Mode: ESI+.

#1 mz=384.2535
pk 103.0539 33 <C8H7+>
pk 123.0436 37 <C7H7O2+>
pk 131.0486 203 <C9H7O+>
pk 135.0436 1000
pk 136.0469 82
pk 145.0643 34 <C10H9O+>
pk 149.0596 39 <C9H9O2+>
pk 157.0647 30 <C11H9O+>
pk 161.0592 105 <C10H9O2+>
pk 173.0602 28 <C11H9O2+>
pk 175.0746 46 <C11H11O2+>
pk 187.0748 40 <C12H11O2+>
pk 283.1692 40 <C19H23O2+>
pk 384.2534 183 <C24H34NO3+ precursor>
Result: Level 2: guineensine | C24H33NO3 | [M+H]+ | CC(C)CNC(=O)C=CC=CCCCCCCC=Cc1ccc2c(c1)OCO2 Branching and double-bond position are not determined by this spectrum. Compound class: Organoheterocyclic compounds / Benzodioxoles. Retention 482 s.

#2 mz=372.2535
pk 84.0802 26
pk 86.0965 84 <C5H12N+>
pk 98.0962 74 <C6H12N+>
pk 112.0754 101 <C6H10NO+>
pk 135.0437 1000
pk 136.0475 95
pk 149.0608 26
pk 154.1214 41 <C9H16NO+>
pk 168.1024 21
pk 250.2166 90 <C16H28NO+>
pk 372.2535 624 <C23H34NO3+ precursor>
Result: Ion C23H34NO3+, likely [M+H]+ of C23H33NO3; structure open. Class: Benzodioxoles. Retention 482 s.
Possible structures for C23H33NO3 [M+H]+ (probability): 22% 11-(1,3-benzodioxol-5-yl)-1-piperidin-1-ylundec-10-en-1-one, O=C(CCCCCCCCC=Cc1ccc2c(c1)OCO2)N1CCCCC1 (in silico); 78% not listed

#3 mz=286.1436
pk 112.0752 44 <C6H10NO+>
pk 115.0539 151 <C9H7+>
pk 135.0435 381
pk 136.0474 30
pk 138.0903 31
pk 143.0489 212 <C10H7O+>
pk 151.0994 33
pk 159.0433 49 <C10H7O2+>
pk 171.0440 186 <C11H7O2+>
pk 173.0598 85 <C11H9O2+>
pk 201.0547 1000 <C12H9O3+ (C5H11N lost)>
pk 202.0577 106
pk 284.3332 21
pk 286.1437 145 <C17H20NO3+ precursor>
Result: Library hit: Piperine; C17H19NO3; [M+H]+; O=C(C=CC=Cc1ccc2c(c1)OCO2)N1CCCCC1. Class: Alkaloids and derivatives. Retention 490 s.

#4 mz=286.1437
pk 112.0760 36 <C6H10NO+>
pk 115.0543 189 <C9H7+>
pk 116.0560 26
pk 135.0430 390
pk 136.0466 28
pk 138.0913 32
pk 143.0482 236 <C10H7O+>
pk 151.0982 57
pk 159.0431 47 <C10H7O2+>
pk 171.0436 182 <C11H7O2+>
pk 173.0593 80 <C11H9O2+>
pk 201.0544 1000 <C12H9O3+ (C5H11N lost)>
pk 202.0579 120
pk 286.1430 130 <C17H20NO3+ precursor>
Result: [M+H]+ of Piperine (C17H19NO3); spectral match. O=C(C=CC=Cc1ccc2c(c1)OCO2)N1CCCCC1. Class: Alkaloids and derivatives. Retention 491 s.

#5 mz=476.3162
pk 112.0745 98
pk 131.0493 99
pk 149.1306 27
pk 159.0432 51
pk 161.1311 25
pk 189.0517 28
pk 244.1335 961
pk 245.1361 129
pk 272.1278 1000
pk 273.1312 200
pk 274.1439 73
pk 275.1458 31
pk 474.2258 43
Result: Unknown. Retention 493 s.

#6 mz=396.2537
pk 86.0965 31 <C5H12N+>
pk 98.0968 63 <C6H12N+>
pk 112.0755 124 <C6H10NO+>
pk 131.0488 118 <C9H7O+>
pk 135.0437 667
pk 136.0474 61
pk 159.0446 28 <C10H7O2+>
pk 161.0599 95 <C10H9O2+>
pk 173.0595 26 <C11H9O2+>
pk 187.0734 36
pk 283.1698 48
pk 311.1659 36
pk 368.2573 28 <C24H34NO2+ (CO lost)>
pk 396.2534 1000 <C25H34NO3+ precursor>
Result: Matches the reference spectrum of Piperchabamide c. Formula C25H33NO3, ion [M+H]+, structure O=C(C=CC=CCCCCCCC=Cc1ccc2c(c1)OCO2)N1CCCCC1. The spectrum does not place double bonds or branches. Class: Benzodioxoles. Retention 498 s.

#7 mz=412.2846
pk 123.0436 89 <C7H7O2+>
pk 131.0491 141 <C9H7O+>
pk 135.0435 1000
pk 136.0477 91
pk 149.0595 48 <C9H9O2+>
pk 161.0599 96 <C10H9O2+>
pk 163.0746 45 <C10H11O2+>
pk 175.0733 64
pk 187.0731 52
pk 311.2031 47
pk 339.1993 108
pk 340.1955 40
pk 410.2697 126
pk 412.2866 186 <C26H38NO3+ precursor>
Result: Ion formula C26H38NO3+; adduct and structure open. Class: Benzodioxoles. Retention 516 s.

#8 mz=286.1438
pk 112.0740 29
pk 115.0539 171 <C9H7+>
pk 135.0439 391
pk 136.0470 23
pk 138.0916 30
pk 143.0487 216 <C10H7O+>
pk 144.0530 21
pk 151.0990 22
pk 159.0446 55 <C10H7O2+>
pk 171.0441 221 <C11H7O2+>
pk 173.0588 90 <C11H9O2+>
pk 201.0544 1000 <C12H9O3+ (C5H11N lost)>
pk 202.0586 117
pk 286.1425 125 <C17H20NO3+ precursor>
Result: Neutral formula C17H19NO3 ([M+H]+); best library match Piperine, SMILES O=C(C=CC=Cc1ccc2c(c1)OCO2)N1CCCCC1. Belongs to Alkaloids and derivatives. Retention 523 s.

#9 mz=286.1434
pk 112.0743 48
pk 115.0534 172 <C9H7+>
pk 135.0435 477
pk 136.0478 48
pk 138.0922 29
pk 143.0484 282 <C10H7O+>
pk 144.0510 30
pk 151.0980 42
pk 159.0457 51
pk 171.0443 191 <C11H7O2+>
pk 173.0594 111 <C11H9O2+>
pk 201.0545 1000 <C12H9O3+ (C5H11N lost)>
pk 202.0573 128
pk 286.1434 191 <C17H20NO3+ precursor>
Result: Piperine, C17H19NO3, [M+H]+, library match (level 2). SMILES O=C(C=CC=Cc1ccc2c(c1)OCO2)N1CCCCC1. Class: Alkaloids and derivatives. Retention 524 s.

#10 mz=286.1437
pk 115.0538 159 <C9H7+>
pk 135.0434 385
pk 136.0467 29
pk 143.0489 245 <C10H7O+>
pk 144.0521 29
pk 151.0982 33
pk 159.0441 47 <C10H7O2+>
pk 171.0438 215 <C11H7O2+>
pk 172.0477 37
pk 173.0592 84 <C11H9O2+>
pk 201.0541 1000 <C12H9O3+ (C5H11N lost)>
pk 202.0591 105
pk 284.2943 154
pk 286.1441 148 <C17H20NO3+ precursor>
Result: Piperine, C17H19NO3, [M+H]+, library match (level 2). SMILES O=C(C=CC=Cc1ccc2c(c1)OCO2)N1CCCCC1. (Alkaloids and derivatives). Retention 544 s.

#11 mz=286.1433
pk 112.0751 32 <C6H10NO+>
pk 115.0538 186 <C9H7+>
pk 135.0433 391
pk 136.0460 27
pk 138.0922 21
pk 143.0486 242 <C10H7O+>
pk 144.0517 28
pk 151.0993 41
pk 159.0431 49 <C10H7O2+>
pk 171.0442 183 <C11H7O2+>
pk 173.0586 72 <C11H9O2+>
pk 201.0545 1000 <C12H9O3+ (C5H11N lost)>
pk 202.0584 107
pk 286.1427 157 <C17H20NO3+ precursor>
Result: Piperine, C17H19NO3, [M+H]+, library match (level 2). SMILES O=C(C=CC=Cc1ccc2c(c1)OCO2)N1CCCCC1. (Alkaloids and derivatives). Retention 553 s.

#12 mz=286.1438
pk 115.0542 213 <C9H7+>
pk 135.0435 438
pk 136.0462 25
pk 138.0910 32
pk 143.0491 242 <C10H7O+>
pk 144.0518 26
pk 151.0999 32
pk 159.0434 45 <C10H7O2+>
pk 171.0436 227 <C11H7O2+>
pk 172.0470 30
pk 173.0603 104
pk 201.0544 1000 <C12H9O3+ (C5H11N lost)>
pk 202.0575 103
pk 286.1434 147 <C17H20NO3+ precursor>
Result: Level 2: Piperine | C17H19NO3 | [M+H]+ | O=C(C=CC=Cc1ccc2c(c1)OCO2)N1CCCCC1. (Alkaloids and derivatives). Retention 555 s.

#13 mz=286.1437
pk 115.0537 187 <C9H7+>
pk 135.0437 401
pk 138.0895 21
pk 143.0490 224 <C10H7O+>
pk 151.0982 33
pk 159.0439 42 <C10H7O2+>
pk 171.0437 210 <C11H7O2+>
pk 172.0481 22
pk 173.0602 78 <C11H9O2+>
pk 201.0543 1000 <C12H9O3+ (C5H11N lost)>
pk 202.0580 114
pk 284.2943 52
pk 286.1435 167 <C17H20NO3+ precursor>
Result: [M+H]+, C17H19NO3, c12ccc(C=CC=CC(=O)N3CCCCC3)cc1OCO2, Piperine [level 2]. Belongs to Alkaloids and derivatives. Retention 586 s.

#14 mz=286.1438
pk 115.0539 186 <C9H7+>
pk 135.0433 409
pk 136.0479 32
pk 138.0909 32
pk 143.0490 224 <C10H7O+>
pk 144.0515 30
pk 151.0985 27
pk 159.0448 50
pk 171.0433 190 <C11H7O2+>
pk 173.0587 90 <C11H9O2+>
pk 201.0547 1000 <C12H9O3+ (C5H11N lost)>
pk 202.0581 101
pk 284.2945 32
pk 286.1438 134 <C17H20NO3+ precursor>
Result: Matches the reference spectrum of Piperine. Formula C17H19NO3, ion [M+H]+, structure O=C(C=CC=Cc1ccc2c(c1)OCO2)N1CCCCC1. Belongs to Alkaloids and derivatives. Retention 587 s.

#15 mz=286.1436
pk 112.0752 25 <C6H10NO+>
pk 115.0539 185 <C9H7+>
pk 135.0435 409
pk 136.0462 30
pk 138.0902 37
pk 143.0487 251 <C10H7O+>
pk 144.0508 26
pk 151.0989 51
pk 159.0444 61 <C10H7O2+>
pk 171.0439 235 <C11H7O2+>
pk 173.0577 88
pk 201.0543 1000 <C12H9O3+ (C5H11N lost)>
pk 202.0579 102
pk 286.1437 162 <C17H20NO3+ precursor>
Result: C17H19NO3, seen as [M+H]+. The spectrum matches Piperine, C1CCCCN1C(=O)C=CC=Cc1ccc2c(c1)OCO2 (MSI level 2). (Alkaloids and derivatives). Retention 599 s.

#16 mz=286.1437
pk 112.0763 32 <C6H10NO+>
pk 115.0543 199 <C9H7+>
pk 135.0436 391
pk 136.0470 26
pk 138.0916 22
pk 143.0487 258 <C10H7O+>
pk 144.0523 31
pk 151.0987 47
pk 159.0421 52
pk 171.0440 221 <C11H7O2+>
pk 173.0596 76 <C11H9O2+>
pk 201.0543 1000 <C12H9O3+ (C5H11N lost)>
pk 202.0575 92
pk 286.1431 167 <C17H20NO3+ precursor>
Result: Neutral formula C17H19NO3 ([M+H]+); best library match Piperine, SMILES O=C(C=CC=Cc1ccc2c(c1)OCO2)N1CCCCC1. (Alkaloids and derivatives). Retention 600 s.

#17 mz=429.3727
pk 137.0923 52
pk 149.0958 110 <C10H13O+>
pk 163.1115 87 <C11H15O+>
pk 164.0832 155 <C10H12O2+•>
pk 165.0908 1000 <C10H13O2+>
pk 166.0944 156
pk 175.1109 39
pk 177.0903 94 <C11H13O2+>
pk 191.1085 92
pk 205.1219 134 <C13H17O2+>
pk 206.1245 53
pk 219.1375 109 <C14H19O2+>
pk 247.1664 36
pk 429.3737 129 <C29H49O2+ precursor>
Result: Ion formula C29H49O2+; adduct and structure open. Class: Prenol lipids. Retention 628 s.

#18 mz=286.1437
pk 112.0752 31 <C6H10NO+>
pk 115.0537 197 <C9H7+>
pk 135.0438 457
pk 136.0472 26
pk 138.0918 35
pk 143.0486 258 <C10H7O+>
pk 144.0528 29
pk 151.0984 43
pk 159.0428 59 <C10H7O2+>
pk 171.0441 198 <C11H7O2+>
pk 173.0596 68 <C11H9O2+>
pk 201.0545 1000 <C12H9O3+ (C5H11N lost)>
pk 202.0583 119
pk 286.1445 149 <C17H20NO3+ precursor>
Result: C17H19NO3, seen as [M+H]+. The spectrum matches Piperine, O=C(C=CC=Cc1ccc2c(c1)OCO2)N1CCCCC1 (MSI level 2). No standard was run, so an isomer is possible. (Alkaloids and derivatives). Retention 631 s.

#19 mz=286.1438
pk 112.0766 33
pk 115.0543 202 <C9H7+>
pk 135.0436 440
pk 136.0472 42
pk 138.0916 31
pk 143.0485 232 <C10H7O+>
pk 151.0988 43
pk 159.0431 50 <C10H7O2+>
pk 171.0440 205 <C11H7O2+>
pk 173.0589 87 <C11H9O2+>
pk 201.0545 1000 <C12H9O3+ (C5H11N lost)>
pk 202.0577 132
pk 203.0617 24
pk 286.1441 131 <C17H20NO3+ precursor>
Result: Piperine, C17H19NO3, [M+H]+, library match (level 2). SMILES O=C(C=CC=Cc1ccc2c(c1)OCO2)N1CCCCC1. Belongs to Alkaloids and derivatives. Retention 633 s.

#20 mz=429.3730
pk 137.0955 60 <C9H13O+>
pk 149.0949 95 <C10H13O+>
pk 163.1110 117 <C11H15O+>
pk 164.0828 105 <C10H12O2+•>
pk 165.0906 1000 <C10H13O2+>
pk 166.0948 72
pk 175.1111 70 <C12H15O+>
pk 177.0918 156
pk 191.1064 143 <C12H15O2+>
pk 205.1230 130
pk 219.1370 64 <C14H19O2+>
pk 233.1516 37
pk 303.2299 39
pk 429.3757 140 <C29H49O2+ precursor>
Result: Ion formula C29H49O2+; adduct and structure open. Class: Prenol lipids. Retention 658 s.
Possible structures for C29H48O2 [M+H]+ (probability): 26% Cc1c(C)c2c(c(C)c1O)CCC(C)(C=CCC(C)CCCC(C)CCCC(C)C)O2; 74% not listed

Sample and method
Source given for the study: food metagenome
MS platform: maXis
Study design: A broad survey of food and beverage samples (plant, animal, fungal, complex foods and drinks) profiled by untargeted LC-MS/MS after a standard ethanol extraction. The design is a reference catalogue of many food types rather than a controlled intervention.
Run details: setting: solid material, frozen; method: C18 reverse phase UHPLC, ESI positive, Bruker maXis impact HD; food category: food_source_plant; material: Black_pepper_dried; extract: ethanol-water (19:1)
Dataset: GFOP - Food - Beverage - Data set 1
